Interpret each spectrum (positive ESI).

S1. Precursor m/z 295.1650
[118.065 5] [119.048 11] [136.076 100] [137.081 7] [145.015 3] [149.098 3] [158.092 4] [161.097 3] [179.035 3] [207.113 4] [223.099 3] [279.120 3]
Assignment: Ion C15H23N2O4+, likely [M+H]+ of C15H22N2O4; structure open. Class: Carboxylic acids and derivatives. Estimated probability 0.92. Retention 2.1 min.
Fragment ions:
m/z 118.065 C8H8N+ (C7H15NO4 lost)
m/z 119.048 C8H7O+ (C7H16N2O3 lost)
m/z 136.076 C8H10NO+ (C7H13NO3 lost)

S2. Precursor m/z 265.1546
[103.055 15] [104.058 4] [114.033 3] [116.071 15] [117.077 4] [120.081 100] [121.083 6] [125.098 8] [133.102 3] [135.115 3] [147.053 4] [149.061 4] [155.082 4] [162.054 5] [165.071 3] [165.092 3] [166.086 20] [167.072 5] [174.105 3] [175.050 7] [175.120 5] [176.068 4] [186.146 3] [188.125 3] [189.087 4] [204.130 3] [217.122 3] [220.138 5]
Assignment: Ion C14H21N2O3+, likely [M+H]+ of C14H20N2O3; structure open. Estimated probability 0.96. Retention 2.2 min.
Fragment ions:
m/z 103.055 C8H7+ (C6H14N2O3 lost)
m/z 116.071 C5H10NO2+ (C9H11NO lost)
m/z 120.081 C8H10N+ (C6H11NO3 lost)
m/z 166.086 C9H12NO2+ (C5H9NO lost)

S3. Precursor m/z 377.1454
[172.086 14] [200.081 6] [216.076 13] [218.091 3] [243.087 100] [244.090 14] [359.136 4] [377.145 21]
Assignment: Level 3: C17H20N4O6 | [M+H]+ | Riboflavin or isomer | Cc1cc2nc3c(=O)[nH]c(=O)nc-3n(CC(O)C(O)C(O)CO)c2cc1C. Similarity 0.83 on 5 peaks. Retention 2.7 min.
Fragment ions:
m/z 172.086 C10H10N3+
m/z 200.081 C11H10N3O+ (C6H11NO5 lost)
m/z 216.076 C11H10N3O2+ (C6H11NO4 lost)
m/z 218.091 C11H12N3O2+ (C6H9NO4 lost)
m/z 243.087 C12H11N4O2+ (C5H10O4 lost)
m/z 359.136 C17H19N4O5+ (H2O lost)
m/z 377.145 precursor

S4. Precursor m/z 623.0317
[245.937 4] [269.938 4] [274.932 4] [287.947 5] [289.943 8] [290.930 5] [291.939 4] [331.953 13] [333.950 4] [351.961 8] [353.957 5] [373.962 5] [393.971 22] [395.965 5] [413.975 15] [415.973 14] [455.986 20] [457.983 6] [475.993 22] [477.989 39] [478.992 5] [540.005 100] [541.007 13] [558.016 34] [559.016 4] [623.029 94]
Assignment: No confident match or formula. Retention 2.7 min.

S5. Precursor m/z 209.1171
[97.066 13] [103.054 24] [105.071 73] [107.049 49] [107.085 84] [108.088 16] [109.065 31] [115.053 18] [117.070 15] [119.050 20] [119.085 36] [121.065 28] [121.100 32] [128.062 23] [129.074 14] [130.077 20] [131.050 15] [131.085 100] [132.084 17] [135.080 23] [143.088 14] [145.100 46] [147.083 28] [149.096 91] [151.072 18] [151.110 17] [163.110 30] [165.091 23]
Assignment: Ion formula C12H17O3+; adduct and structure open. Estimated probability 1.00. Retention 2.7 min.
Fragment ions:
m/z 103.054 C8H7+ (C4H10O3 lost)
m/z 105.071 C8H9+ (C4H8O3 lost)
m/z 107.049 C7H7O+ (C5H10O2 lost)
m/z 107.085 C8H11+ (C4H6O3 lost)
m/z 109.065 C7H9O+ (C5H8O2 lost)
m/z 117.070 C9H9+ (C3H8O3 lost)
m/z 119.050 C8H7O+ (C4H10O2 lost)
m/z 119.085 C9H11+ (C3H6O3 lost)
m/z 121.065 C8H9O+ (C4H8O2 lost)
m/z 128.062 C10H8+•
m/z 130.077 C10H10+•
m/z 131.050 C9H7O+ (C3H10O2 lost)
m/z 131.085 C10H11+ (C2H6O3 lost)
m/z 135.080 C9H11O+ (C3H6O2 lost)
m/z 149.096 C10H13O+ (C2H4O2 lost)
m/z 165.091 C10H13O2+ (C2H4O lost)

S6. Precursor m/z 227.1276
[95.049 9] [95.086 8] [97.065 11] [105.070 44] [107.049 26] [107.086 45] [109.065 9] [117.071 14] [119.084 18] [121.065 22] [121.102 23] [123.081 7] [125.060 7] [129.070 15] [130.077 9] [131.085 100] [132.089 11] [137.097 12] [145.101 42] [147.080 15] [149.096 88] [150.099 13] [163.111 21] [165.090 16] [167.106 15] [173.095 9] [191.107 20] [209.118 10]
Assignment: [M+H]+ of C12H18O4. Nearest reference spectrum 12-hydroxyjasmonic acid, C(C(=O)O)C1CCC(=O)C1CC=CCCO; the fit is partial, so an isomer is as likely. Retention 2.8 min.
Fragment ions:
m/z 95.049 C6H7O+ (C6H12O3 lost)
m/z 97.065 C6H9O+ (C6H10O3 lost)
m/z 105.070 C8H9+ (C4H10O4 lost)
m/z 107.049 C7H7O+ (C5H12O3 lost)
m/z 107.086 C8H11+ (C4H8O4 lost)
m/z 109.065 C7H9O+ (C5H10O3 lost)
m/z 117.071 C9H9+ (C3H10O4 lost)
m/z 119.084 C9H11+ (C3H8O4 lost)
m/z 121.065 C8H9O+ (C4H10O3 lost)
m/z 123.081 C8H11O+ (C4H8O3 lost)
m/z 125.060 C7H9O2+ (C5H10O2 lost)
m/z 129.070 C10H9+ (C2H10O4 lost)
m/z 131.085 C10H11+ (C2H8O4 lost)
m/z 137.097 C9H13O+ (C3H6O3 lost)
m/z 147.080 C10H11O+ (C2H8O3 lost)
m/z 149.096 C10H13O+ (C2H6O3 lost)
m/z 167.106 C10H15O2+ (C2H4O2 lost)
m/z 173.095 C12H13O+ (3 H2O lost)
m/z 191.107 C12H15O2+ (2 H2O lost)

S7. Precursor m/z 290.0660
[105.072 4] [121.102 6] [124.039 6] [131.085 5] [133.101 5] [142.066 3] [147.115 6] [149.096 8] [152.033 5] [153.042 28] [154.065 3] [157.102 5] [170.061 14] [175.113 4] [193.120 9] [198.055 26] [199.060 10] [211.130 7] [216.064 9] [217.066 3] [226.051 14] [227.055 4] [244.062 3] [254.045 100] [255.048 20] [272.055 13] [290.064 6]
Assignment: Ion C14H12NO6+, likely [M+H]+ of C14H11NO6; structure open. Class: Benzene and substituted derivatives. Estimated probability 0.96. Retention 3.0 min.
Candidates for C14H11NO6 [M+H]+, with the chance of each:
5-(3-carboxy-4-hydroxyanilino)-2-hydroxybenzoic acid, O=C(O)c1cc(Nc2ccc(O)c(C(=O)O)c2)ccc1O (18%)
none of these (82%)
Fragment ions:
m/z 124.039 C6H6NO2+ (C8H6O4 lost)
m/z 153.042 C7H7NO3+•
m/z 170.061 C11H8NO+ (C3H4O5 lost)
m/z 198.055 C12H8NO2+ (C2H4O4 lost)
m/z 226.051 C13H8NO3+ (CH2O2 + H2O lost)
m/z 254.045 C14H8NO4+ (2 H2O lost)
m/z 272.055 C14H10NO5+ (H2O lost)
m/z 290.064 precursor

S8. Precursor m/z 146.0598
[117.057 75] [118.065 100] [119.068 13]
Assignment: Ion formula C9H8NO+; adduct and structure open. Estimated probability 1.00. Retention 3.1 min.
Fragment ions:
m/z 117.057 C8H7N+•
m/z 118.065 C8H8N+ (CO lost)

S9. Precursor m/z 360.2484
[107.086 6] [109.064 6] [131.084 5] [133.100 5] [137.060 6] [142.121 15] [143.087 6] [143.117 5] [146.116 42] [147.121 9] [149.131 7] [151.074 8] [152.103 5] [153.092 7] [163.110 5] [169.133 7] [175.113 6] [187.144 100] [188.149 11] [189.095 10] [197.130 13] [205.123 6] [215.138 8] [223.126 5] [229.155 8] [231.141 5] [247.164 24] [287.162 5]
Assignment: Ion C17H34N3O5+, likely [M+H]+ of C17H33N3O5; structure open. Estimated probability 0.94. Retention 3.4 min.
Fragment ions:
m/z 107.086 C8H11+
m/z 109.064 C7H9O+
m/z 137.060 C8H9O2+
m/z 143.117 C7H15N2O+
m/z 151.074 C9H11O2+
m/z 152.103 C4H14N3O3+
m/z 169.133 C9H17N2O+ (C8H17NO4 lost)
m/z 187.144 C9H19N2O2+ (C8H15NO3 lost)
m/z 215.138 C10H19N2O3+ (C7H15NO2 lost)
m/z 229.155 C11H21N2O3+ (C6H13NO2 lost)
m/z 247.164 C11H23N2O4+ (C6H11NO lost)

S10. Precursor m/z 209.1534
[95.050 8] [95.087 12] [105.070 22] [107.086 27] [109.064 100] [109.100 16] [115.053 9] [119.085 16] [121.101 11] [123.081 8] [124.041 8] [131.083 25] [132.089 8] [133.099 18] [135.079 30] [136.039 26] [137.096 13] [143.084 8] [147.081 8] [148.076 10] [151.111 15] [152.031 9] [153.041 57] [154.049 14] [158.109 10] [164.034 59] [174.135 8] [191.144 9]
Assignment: Ion formula C13H21O2+; adduct and structure open. Estimated probability 0.99. Retention 3.9 min.
Fragment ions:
m/z 95.050 C6H7O+ (C7H14O lost)
m/z 105.070 C8H9+ (C5H12O2 lost)
m/z 107.086 C8H11+ (C5H10O2 lost)
m/z 109.064 C7H9O+ (C6H12O lost)
m/z 109.100 C8H13+ (C5H8O2 lost)
m/z 119.085 C9H11+ (C4H10O2 lost)
m/z 123.081 C8H11O+ (C5H10O lost)
m/z 135.079 C9H11O+ (C4H10O lost)
m/z 137.096 C9H13O+ (C4H8O lost)
m/z 147.081 C10H11O+ (C3H10O lost)
m/z 151.111 C10H15O+ (C3H6O lost)
m/z 158.109 C12H14+•
m/z 191.144 C13H19O+ (H2O lost)

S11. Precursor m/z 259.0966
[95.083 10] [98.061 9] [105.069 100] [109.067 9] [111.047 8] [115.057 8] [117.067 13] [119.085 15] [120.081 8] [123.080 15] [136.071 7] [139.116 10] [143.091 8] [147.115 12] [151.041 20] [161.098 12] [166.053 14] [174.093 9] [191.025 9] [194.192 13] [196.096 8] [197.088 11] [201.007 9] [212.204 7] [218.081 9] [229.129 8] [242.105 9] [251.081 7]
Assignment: Ion formula C15H15O4+; adduct and structure open. Estimated probability 0.93. Retention 3.9 min.
Fragment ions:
m/z 105.069 C8H9+ (C7H6O4 lost)
m/z 119.085 C9H11+ (C6H4O4 lost)
m/z 123.080 C8H11O+ (C7H4O3 lost)

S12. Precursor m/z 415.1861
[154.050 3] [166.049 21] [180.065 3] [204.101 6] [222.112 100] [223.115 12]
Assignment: Ion C22H27N2O6+, likely [M+H]+ of C22H26N2O6; structure open. Class: Carboxylic acids and derivatives. Estimated probability 0.99. Retention 4.4 min.
Fragment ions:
m/z 166.049 C8H8NO3+
m/z 204.101 C12H14NO2+
m/z 222.112 C12H16NO3+ (C10H11NO3 lost)

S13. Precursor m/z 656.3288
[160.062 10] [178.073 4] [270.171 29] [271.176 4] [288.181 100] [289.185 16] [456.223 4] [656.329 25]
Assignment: Unassigned. Retention 4.8 min.

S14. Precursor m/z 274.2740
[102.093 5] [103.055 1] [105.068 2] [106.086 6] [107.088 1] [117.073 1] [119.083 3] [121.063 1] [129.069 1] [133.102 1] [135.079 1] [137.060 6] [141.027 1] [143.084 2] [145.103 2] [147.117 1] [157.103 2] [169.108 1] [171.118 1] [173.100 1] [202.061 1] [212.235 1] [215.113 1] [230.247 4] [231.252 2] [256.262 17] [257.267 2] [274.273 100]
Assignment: Ion formula C16H36NO2+; adduct and structure open. Estimated probability 0.99. Retention 4.9 min.
Candidates, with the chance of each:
Lauryldiethanolamine, CCCCCCCCCCCCN(CCO)CCO as [M+H]+ (10%)
Palmitic acid, CCCCCCCCCCCCCCCC(=O)O as [M+NH4]+ (6%)
none of these (84%)
Fragment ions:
m/z 106.086 C4H12NO2+ (C12H24 lost)
m/z 230.247 C14H32NO+ (C2H4O lost)
m/z 256.262 C16H34NO+ (H2O lost)
m/z 274.273 precursor

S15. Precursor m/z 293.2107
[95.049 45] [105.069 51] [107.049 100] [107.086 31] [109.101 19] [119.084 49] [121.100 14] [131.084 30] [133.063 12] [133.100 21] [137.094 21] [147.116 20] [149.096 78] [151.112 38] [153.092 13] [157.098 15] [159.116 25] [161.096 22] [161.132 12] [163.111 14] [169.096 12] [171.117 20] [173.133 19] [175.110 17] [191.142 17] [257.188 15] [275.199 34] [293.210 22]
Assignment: Ion formula C18H29O3+; adduct and structure open. Estimated probability 1.00. Retention 5.1 min.
Fragment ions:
m/z 95.049 C6H7O+ (C12H22O2 lost)
m/z 105.069 C8H9+ (C10H20O3 lost)
m/z 107.049 C7H7O+ (C11H22O2 lost)
m/z 107.086 C8H11+ (C10H18O3 lost)
m/z 109.101 C8H13+ (C10H16O3 lost)
m/z 147.116 C11H15+ (C7H14O3 lost)
m/z 149.096 C10H13O+ (C8H16O2 lost)
m/z 151.112 C10H15O+ (C8H14O2 lost)
m/z 159.116 C12H15+ (C6H14O3 lost)
m/z 161.096 C11H13O+ (C7H16O2 lost)
m/z 161.132 C12H17+ (C6H12O3 lost)
m/z 173.133 C13H17+ (C5H12O3 lost)
m/z 293.210 precursor

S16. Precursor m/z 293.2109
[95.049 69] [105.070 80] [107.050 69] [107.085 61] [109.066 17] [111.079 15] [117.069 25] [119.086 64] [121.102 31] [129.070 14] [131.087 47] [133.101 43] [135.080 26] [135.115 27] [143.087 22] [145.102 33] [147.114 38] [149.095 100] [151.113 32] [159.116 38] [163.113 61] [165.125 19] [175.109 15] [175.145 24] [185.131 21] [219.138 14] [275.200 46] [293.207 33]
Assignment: Ion formula C18H29O3+; adduct and structure open. Estimated probability 1.00. Retention 5.1 min.
Fragment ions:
m/z 95.049 C6H7O+ (C12H22O2 lost)
m/z 105.070 C8H9+ (C10H20O3 lost)
m/z 107.050 C7H7O+ (C11H22O2 lost)
m/z 107.085 C8H11+ (C10H18O3 lost)
m/z 117.069 C9H9+ (C9H20O3 lost)
m/z 119.086 C9H11+ (C9H18O3 lost)
m/z 129.070 C10H9+ (C8H20O3 lost)
m/z 135.080 C9H11O+ (C9H18O2 lost)
m/z 149.095 C10H13O+ (C8H16O2 lost)
m/z 159.116 C12H15+ (C6H14O3 lost)
m/z 219.138 C14H19O2+ (C4H10O lost)
m/z 275.200 C18H27O2+ (H2O lost)

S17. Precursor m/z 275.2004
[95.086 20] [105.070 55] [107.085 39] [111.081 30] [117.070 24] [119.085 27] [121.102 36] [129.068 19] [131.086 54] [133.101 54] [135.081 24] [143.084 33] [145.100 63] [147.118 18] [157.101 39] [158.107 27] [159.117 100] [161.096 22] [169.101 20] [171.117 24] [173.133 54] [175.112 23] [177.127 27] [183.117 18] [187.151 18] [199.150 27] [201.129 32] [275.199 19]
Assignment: Ion formula C18H27O2+; adduct and structure open. Estimated probability 1.00. May be an in-source fragment of S15. Retention 5.1 min.
Fragment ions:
m/z 95.086 C7H11+ (C11H16O2 lost)
m/z 105.070 C8H9+ (C10H18O2 lost)
m/z 107.085 C8H11+ (C10H16O2 lost)
m/z 111.081 C7H11O+ (C11H16O lost)
m/z 117.070 C9H9+ (C9H18O2 lost)
m/z 119.085 C9H11+ (C9H16O2 lost)
m/z 131.086 C10H11+ (C8H16O2 lost)
m/z 135.081 C9H11O+ (C9H16O lost)
m/z 157.101 C12H13+ (C6H14O2 lost)
m/z 159.117 C12H15+ (C6H12O2 lost)
m/z 161.096 C11H13O+ (C7H14O lost)
m/z 171.117 C13H15+ (C5H12O2 lost)
m/z 173.133 C13H17+ (C5H10O2 lost)
m/z 175.112 C12H15O+ (C6H12O lost)
m/z 177.127 C12H17O+ (C6H10O lost)
m/z 275.199 precursor

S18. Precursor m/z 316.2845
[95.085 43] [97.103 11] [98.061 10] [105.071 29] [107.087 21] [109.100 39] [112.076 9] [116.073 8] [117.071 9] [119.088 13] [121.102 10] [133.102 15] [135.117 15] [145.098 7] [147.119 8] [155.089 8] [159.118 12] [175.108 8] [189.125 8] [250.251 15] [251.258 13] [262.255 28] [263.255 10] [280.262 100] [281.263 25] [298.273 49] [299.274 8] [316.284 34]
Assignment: Ion formula C18H38NO3+; adduct and structure open. Estimated probability 0.97. Retention 5.3 min.
Fragment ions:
m/z 95.085 C7H11+
m/z 98.061 C5H8NO+
m/z 109.100 C8H13+
m/z 112.076 C6H10NO+
m/z 135.117 C10H15+ (C8H23NO3 lost)
m/z 280.262 C18H34NO+ (2 H2O lost)
m/z 298.273 C18H36NO2+ (H2O lost)
m/z 316.284 precursor

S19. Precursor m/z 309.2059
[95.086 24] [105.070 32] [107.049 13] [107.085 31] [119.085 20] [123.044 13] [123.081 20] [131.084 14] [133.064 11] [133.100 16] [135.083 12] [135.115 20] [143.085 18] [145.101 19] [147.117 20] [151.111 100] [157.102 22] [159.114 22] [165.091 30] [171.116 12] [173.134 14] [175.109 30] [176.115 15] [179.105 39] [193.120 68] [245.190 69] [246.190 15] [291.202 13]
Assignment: Ion formula C18H29O4+; adduct and structure open. Estimated probability 1.00. Retention 5.5 min.
Fragment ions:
m/z 95.086 C7H11+
m/z 105.070 C8H9+
m/z 107.049 C7H7O+
m/z 107.085 C8H11+
m/z 119.085 C9H11+ (C9H18O4 lost)
m/z 123.044 C7H7O2+ (C11H22O2 lost)
m/z 123.081 C8H11O+ (C10H18O3 lost)
m/z 133.064 C9H9O+ (C9H20O3 lost)
m/z 143.085 C11H11+ (C7H18O4 lost)
m/z 147.117 C11H15+ (C7H14O4 lost)
m/z 151.111 C10H15O+ (C8H14O3 lost)
m/z 157.102 C12H13+ (C6H16O4 lost)
m/z 165.091 C10H13O2+ (C8H16O2 lost)
m/z 245.190 C17H25O+ (CH2O2 + H2O lost)

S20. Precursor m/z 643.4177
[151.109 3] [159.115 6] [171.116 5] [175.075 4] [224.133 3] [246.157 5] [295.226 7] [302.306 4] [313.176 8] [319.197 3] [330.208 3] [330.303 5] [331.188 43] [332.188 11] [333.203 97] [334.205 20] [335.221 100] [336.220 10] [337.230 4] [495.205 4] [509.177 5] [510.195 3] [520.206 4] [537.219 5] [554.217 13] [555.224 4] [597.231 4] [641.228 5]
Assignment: No confident match or formula. Retention 5.9 min.

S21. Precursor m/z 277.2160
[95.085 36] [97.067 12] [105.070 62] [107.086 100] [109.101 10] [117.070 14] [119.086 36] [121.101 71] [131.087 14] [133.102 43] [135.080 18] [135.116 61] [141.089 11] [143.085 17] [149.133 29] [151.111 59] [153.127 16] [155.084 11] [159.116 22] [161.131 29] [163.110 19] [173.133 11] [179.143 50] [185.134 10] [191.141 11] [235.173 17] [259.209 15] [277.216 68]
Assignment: Ion formula C18H29O2+; adduct and structure open. Estimated probability 1.00. Retention 6.2 min.
Fragment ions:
m/z 95.085 C7H11+ (C11H18O2 lost)
m/z 105.070 C8H9+ (C10H20O2 lost)
m/z 107.086 C8H11+ (C10H18O2 lost)
m/z 109.101 C8H13+ (C10H16O2 lost)
m/z 117.070 C9H9+ (C9H20O2 lost)
m/z 119.086 C9H11+ (C9H18O2 lost)
m/z 135.080 C9H11O+ (C9H18O lost)
m/z 135.116 C10H15+ (C8H14O2 lost)
m/z 143.085 C11H11+ (C7H18O2 lost)
m/z 149.133 C11H17+ (C7H12O2 lost)
m/z 151.111 C10H15O+ (C8H14O lost)
m/z 153.127 C10H17O+ (C8H12O lost)
m/z 159.116 C12H15+ (C6H14O2 lost)
m/z 173.133 C13H17+ (C5H12O2 lost)
m/z 179.143 C12H19O+ (C6H10O lost)
m/z 277.216 precursor

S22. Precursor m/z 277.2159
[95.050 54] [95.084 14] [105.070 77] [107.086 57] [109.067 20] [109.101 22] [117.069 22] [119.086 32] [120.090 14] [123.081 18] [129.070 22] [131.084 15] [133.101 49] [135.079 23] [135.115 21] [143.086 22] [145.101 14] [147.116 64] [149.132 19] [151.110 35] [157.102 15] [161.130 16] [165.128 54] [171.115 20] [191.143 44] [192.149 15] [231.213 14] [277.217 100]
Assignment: Ion formula C18H29O2+; adduct and structure open. Estimated probability 1.00. Retention 6.3 min.
Fragment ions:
m/z 95.050 C6H7O+ (C12H22O lost)
m/z 105.070 C8H9+ (C10H20O2 lost)
m/z 107.086 C8H11+ (C10H18O2 lost)
m/z 109.101 C8H13+ (C10H16O2 lost)
m/z 117.069 C9H9+ (C9H20O2 lost)
m/z 123.081 C8H11O+ (C10H18O lost)
m/z 129.070 C10H9+ (C8H20O2 lost)
m/z 143.086 C11H11+ (C7H18O2 lost)
m/z 147.116 C11H15+ (C7H14O2 lost)
m/z 149.132 C11H17+ (C7H12O2 lost)
m/z 165.128 C11H17O+ (C7H12O lost)
m/z 191.143 C13H19O+ (C5H10O lost)
m/z 277.217 precursor

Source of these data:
Species: Atta texana
MS platform: maXis
Study design: A laboratory Atta texana fungus garden fed maple leaves was deconstructed into maple leaves, four fungus garden layers (A to D, top to bottom) and three trash locations (top, middle, bottom). Extracts were profiled by LC-MS/MS to map how molecules change as plant material passes through the garden.
This injection: extract: dichloromethane-methanol (2:1); material: fungus garden; method: C18 reversed phase LC, maXis Q-TOF, ESI positive; setting: fungus garden layer A
Data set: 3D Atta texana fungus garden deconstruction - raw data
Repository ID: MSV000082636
